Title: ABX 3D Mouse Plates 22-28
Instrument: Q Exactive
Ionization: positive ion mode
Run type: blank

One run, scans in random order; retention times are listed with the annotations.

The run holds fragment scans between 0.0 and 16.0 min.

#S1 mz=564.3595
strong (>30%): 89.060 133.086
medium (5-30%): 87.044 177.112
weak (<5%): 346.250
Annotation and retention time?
Level 3: C24H50O13 | [M+NH4]+ | dodecaethylene glycol or isomer | O(CCOCCO)CCOCCOCCOCCOCCOCCOCCOCCOCCOCCO. Compound class: Organic oxygen compounds > Organooxygen compounds. tR 598 s.
Peak formulas, by exact mass: m/z 177.112 C8H17O4+; m/z 133.086 C6H13O3+; m/z 89.060 C4H9O2+; m/z 87.044 C4H7O2+

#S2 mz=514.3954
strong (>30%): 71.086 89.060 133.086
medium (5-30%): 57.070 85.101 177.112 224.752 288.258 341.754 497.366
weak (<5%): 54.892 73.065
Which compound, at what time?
Ion C25H56NO9+, likely [M+NH4]+ of C25H52O9; structure open. Likely class: Organooxygen compounds. tR 629 s.
Peak formulas, by exact mass: m/z 177.112 C8H17O4+; m/z 133.086 C6H13O3+; m/z 89.060 C4H9O2+; m/z 85.101 C6H13+; m/z 73.065 C4H9O+; m/z 71.086 C5H11+; m/z 57.070 C4H9+
Possible structures for C25H52O9 [M+NH4]+ (probability): CCCCCCCCCOCCOCCOCCOCCOCCOCCOCCOCCO: 46%; CC(C)CCCCCCOCCOCCOCCOCCOCCOCCOCCOCCO (in silico): 3%; something else: 51%

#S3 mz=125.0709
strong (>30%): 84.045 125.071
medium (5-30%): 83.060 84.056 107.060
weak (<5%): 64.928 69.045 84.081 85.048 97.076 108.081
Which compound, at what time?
The ion is C6H9N2O+. tR 345 s.
Peak formulas, by exact mass: m/z 125.071 precursor; m/z 107.060 C6H7N2+ (H2O lost); m/z 84.045 C4H6NO+ (C2H3N lost); m/z 83.060 C4H7N2+ (C2H2O lost); m/z 69.045 C3H5N2+ (C3H4O lost)

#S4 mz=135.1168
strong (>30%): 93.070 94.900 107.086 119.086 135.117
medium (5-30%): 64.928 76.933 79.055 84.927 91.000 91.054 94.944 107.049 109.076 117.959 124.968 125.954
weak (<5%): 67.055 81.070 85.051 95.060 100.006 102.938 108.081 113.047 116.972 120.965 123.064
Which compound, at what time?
The ion is C10H15+. tR 625 s.
Peak formulas, by exact mass: m/z 135.117 precursor; m/z 119.086 C9H11+ (CH4 lost); m/z 107.086 C8H11+ (C2H4 lost); m/z 93.070 C7H9+ (C3H6 lost); m/z 91.054 C7H7+ (C3H8 lost); m/z 81.070 C6H9+ (C4H6 lost); m/z 79.055 C6H7+ (C4H8 lost); m/z 67.055 C5H7+ (C5H8 lost)

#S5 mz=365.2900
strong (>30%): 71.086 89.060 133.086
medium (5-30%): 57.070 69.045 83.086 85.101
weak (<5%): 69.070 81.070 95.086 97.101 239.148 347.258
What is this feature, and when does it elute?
Ion C19H41O6+, likely [M+H]+ of C19H40O6; structure open. Likely class: Organooxygen compounds. tR 629 s.
Peak formulas, by exact mass: m/z 133.086 C6H13O3+; m/z 89.060 C4H9O2+; m/z 85.101 C6H13+; m/z 83.086 C6H11+; m/z 71.086 C5H11+; m/z 69.070 C5H9+; m/z 57.070 C4H9+
Possible structures for C19H40O6 [M+H]+ (probability): 3,6,9,12,15-Pentaoxatetracosan-1-ol, CCCCCCCCCOCCOCCOCCOCCOCCO: 30%; CC(C)CCCCCCOCCOCCOCCOCCOCCO: 12%; CCCCCC(C)CCOCCOCCOCCOCCOCCO: 4%; CCC(C)CCCCCOCCOCCOCCOCCOCCO: 4%; something else: 50%

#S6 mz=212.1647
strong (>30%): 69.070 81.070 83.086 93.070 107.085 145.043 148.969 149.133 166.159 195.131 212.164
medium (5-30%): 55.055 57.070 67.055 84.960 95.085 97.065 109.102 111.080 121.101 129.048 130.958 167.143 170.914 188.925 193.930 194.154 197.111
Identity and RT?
The ion is C12H22NO2+. tR 609 s.
Peak formulas, by exact mass: m/z 212.164 precursor; m/z 194.154 C12H20NO+ (H2O lost); m/z 167.143 C11H19O+ (CH3NO lost); m/z 166.159 C11H20N+ (CH2O2 lost); m/z 149.133 C11H17+ (CH5NO2 lost); m/z 121.101 C9H13+ (C3H9NO2 lost); m/z 111.080 C7H11O+; m/z 109.102 C8H13+; m/z 107.085 C8H11+; m/z 97.065 C6H9O+; m/z 95.085 C7H11+; m/z 93.070 C7H9+; m/z 83.086 C6H11+; m/z 81.070 C6H9+; m/z 69.070 C5H9+; m/z 67.055 C5H7+; m/z 57.070 C4H9+; m/z 55.055 C4H7+

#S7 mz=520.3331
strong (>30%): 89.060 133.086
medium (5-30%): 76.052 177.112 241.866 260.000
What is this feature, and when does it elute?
undecaethylene glycol, OCCOCCOCCOCCOCCOCCOCCOCCOCCOCCOCCO or a close isomer (C22H46O12, [M+NH4]+). Likely class: Organooxygen compounds. tR 598 s.
Peak formulas, by exact mass: m/z 177.112 C8H17O4+; m/z 133.086 C6H13O3+; m/z 89.060 C4H9O2+
Possible structures for C22H46O12 [M+NH4]+ (probability): undecaethylene glycol, OCCOCCOCCOCCOCCOCCOCCOCCOCCOCCOCCO: 47%; something else: 53%

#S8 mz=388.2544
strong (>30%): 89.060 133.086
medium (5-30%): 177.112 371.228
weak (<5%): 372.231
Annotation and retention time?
Octaethylene glycol, OCCOCCOCCOCCOCCOCCOCCOCCO or a close isomer (C16H34O9, [M+NH4]+). Likely class: Organooxygen compounds. tR 594 s.
Peak formulas, by exact mass: m/z 371.228 C16H35O9+ (NH3 lost); m/z 177.112 C8H17O4+; m/z 133.086 C6H13O3+; m/z 89.060 C4H9O2+
Possible structures for C16H34O9 [M+NH4]+ (probability): Octaethylene glycol, OCCOCCOCCOCCOCCOCCOCCOCCO: 45%; something else: 55%

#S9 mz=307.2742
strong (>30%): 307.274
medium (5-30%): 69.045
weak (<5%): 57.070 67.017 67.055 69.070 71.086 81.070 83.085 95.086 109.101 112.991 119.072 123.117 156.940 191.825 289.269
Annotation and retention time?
Ion formula probably C19H35N2O+. tR 633 s.
Peak formulas, by exact mass: m/z 307.274 precursor; m/z 123.117 C9H15+; m/z 109.101 C8H13+; m/z 95.086 C7H11+; m/z 83.085 C6H11+; m/z 81.070 C6H9+; m/z 71.086 C5H11+; m/z 69.070 C5H9+; m/z 69.045 C3H5N2+; m/z 67.055 C5H7+; m/z 67.017 C4H3O+; m/z 57.070 C4H9+

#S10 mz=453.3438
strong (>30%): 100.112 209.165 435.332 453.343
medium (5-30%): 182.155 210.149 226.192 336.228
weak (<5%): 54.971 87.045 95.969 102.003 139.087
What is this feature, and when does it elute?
The ion is C24H45N4O4+. Likely class: Lactams. tR 600 s.
Peak formulas, by exact mass: m/z 453.343 precursor; m/z 435.332 C24H43N4O3+ (H2O lost); m/z 336.228 C18H30N3O3+; m/z 226.192 C12H24N3O+; m/z 210.149 C12H20NO2+; m/z 209.165 C12H21N2O+; m/z 182.155 C11H20NO+; m/z 139.087 C7H11N2O+; m/z 100.112 C6H14N+; m/z 87.045 C4H7O2+

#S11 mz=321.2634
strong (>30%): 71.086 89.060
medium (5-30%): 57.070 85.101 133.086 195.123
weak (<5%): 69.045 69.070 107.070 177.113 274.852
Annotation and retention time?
Ion C17H37O5+, likely [M+H]+ of C17H36O5; structure open. Likely class: Organooxygen compounds. tR 629 s.
Peak formulas, by exact mass: m/z 195.123 C8H19O5+; m/z 85.101 C6H13+; m/z 71.086 C5H11+; m/z 57.070 C4H9+
Possible structures for C17H36O5 [M+H]+ (probability): 2-[2-[2-(2-nonoxyethoxy)ethoxy]ethoxy]ethanol, CCCCCCCCCOCCOCCOCCOCCO: 30%; 2-[2-[2-[2-(7-methyloctoxy)ethoxy]ethoxy]ethoxy]ethanol, CC(C)CCCCCCOCCOCCOCCOCCO: 4%; something else: 66%

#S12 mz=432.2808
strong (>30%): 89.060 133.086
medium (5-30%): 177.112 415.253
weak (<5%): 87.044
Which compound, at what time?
Nonaethylene glycol, OCCOCCOCCOCCOCCOCCOCCOCCOCCO or a close isomer (C18H38O10, [M+NH4]+). Likely class: Organooxygen compounds. tR 596 s.
Peak formulas, by exact mass: m/z 415.253 C18H39O10+ (NH3 lost); m/z 177.112 C8H17O4+; m/z 133.086 C6H13O3+; m/z 89.060 C4H9O2+; m/z 87.044 C4H7O2+
Possible structures for C18H38O10 [M+NH4]+ (probability): Nonaethylene glycol, OCCOCCOCCOCCOCCOCCOCCOCCOCCO: 44%; something else: 56%

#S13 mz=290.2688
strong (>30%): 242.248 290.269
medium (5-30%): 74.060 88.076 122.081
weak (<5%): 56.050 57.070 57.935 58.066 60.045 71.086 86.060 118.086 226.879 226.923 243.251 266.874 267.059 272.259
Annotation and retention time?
The ion is C16H36NO3+. Likely class: Organonitrogen compounds. tR 618 s.
Peak formulas, by exact mass: m/z 290.269 precursor; m/z 272.259 C16H34NO2+ (H2O lost); m/z 242.248 C15H32NO+ (CH4O2 lost); m/z 122.081 C4H12NO3+; m/z 118.086 C5H12NO2+; m/z 88.076 C4H10NO+; m/z 86.060 C4H8NO+; m/z 74.060 C3H8NO+; m/z 71.086 C5H11+; m/z 58.066 C3H8N+; m/z 57.070 C4H9+; m/z 56.050 C3H6N+

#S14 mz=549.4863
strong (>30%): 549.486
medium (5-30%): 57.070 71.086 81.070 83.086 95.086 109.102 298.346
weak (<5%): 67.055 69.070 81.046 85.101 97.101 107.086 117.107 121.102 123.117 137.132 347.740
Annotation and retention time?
Ion C35H65O4+, likely [M+H-H2O]+ of C35H66O5; structure open. Likely class: Glycerolipids. tR 333 s.
Peak formulas, by exact mass: m/z 549.486 precursor; m/z 137.132 C10H17+; m/z 123.117 C9H15+; m/z 121.102 C9H13+; m/z 109.102 C8H13+; m/z 107.086 C8H11+; m/z 97.101 C7H13+; m/z 95.086 C7H11+; m/z 85.101 C6H13+; m/z 83.086 C6H11+; m/z 81.070 C6H9+; m/z 71.086 C5H11+; m/z 69.070 C5H9+; m/z 67.055 C5H7+; m/z 57.070 C4H9+

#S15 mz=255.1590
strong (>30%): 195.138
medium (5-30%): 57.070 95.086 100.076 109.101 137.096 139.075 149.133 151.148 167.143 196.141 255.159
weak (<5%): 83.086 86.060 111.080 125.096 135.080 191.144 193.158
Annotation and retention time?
Ion C14H23O4+, likely [M+H]+ of C14H22O4; structure open. tR 619 s.
Peak formulas, by exact mass: m/z 255.159 precursor; m/z 195.138 C12H19O2+ (C2H4O2 lost); m/z 167.143 C11H19O+ (C3H4O3 lost); m/z 151.148 C11H19+; m/z 149.133 C11H17+; m/z 139.075 C8H11O2+; m/z 137.096 C9H13O+; m/z 135.080 C9H11O+; m/z 125.096 C8H13O+; m/z 109.101 C8H13+; m/z 95.086 C7H11+; m/z 57.070 C4H9+

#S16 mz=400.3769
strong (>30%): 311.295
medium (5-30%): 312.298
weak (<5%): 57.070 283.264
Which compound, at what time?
The ion is C24H50NO3+. tR 340 s.
Peak formulas, by exact mass: m/z 311.295 C20H39O2+ (C4H11NO lost)
Possible structures for C24H50NO3 [M]+ (probability): 2-hydroxyethyl-dimethyl-(2-octadecanoyloxyethyl)azanium, CCCCCCCCCCCCCCCCCC(=O)OCC[N+](C)(C)CCO: 25%; something else: 75%

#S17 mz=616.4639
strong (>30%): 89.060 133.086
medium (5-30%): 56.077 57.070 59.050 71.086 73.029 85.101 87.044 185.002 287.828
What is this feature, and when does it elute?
Ion C30H66NO11+, likely [M+NH4]+ of C30H62O11; structure open. Likely class: Organooxygen compounds. tR 633 s.
Peak formulas, by exact mass: m/z 133.086 C6H13O3+; m/z 89.060 C4H9O2+; m/z 87.044 C4H7O2+; m/z 85.101 C6H13+; m/z 73.029 C3H5O2+; m/z 71.086 C5H11+; m/z 59.050 C3H7O+; m/z 57.070 C4H9+
Possible structures for C30H62O11 [M+NH4]+ (probability): CCCCCCCCCCOCCOCCOCCOCCOCCOCCOCCOCCOCCOCCO: 46%; something else: 54%
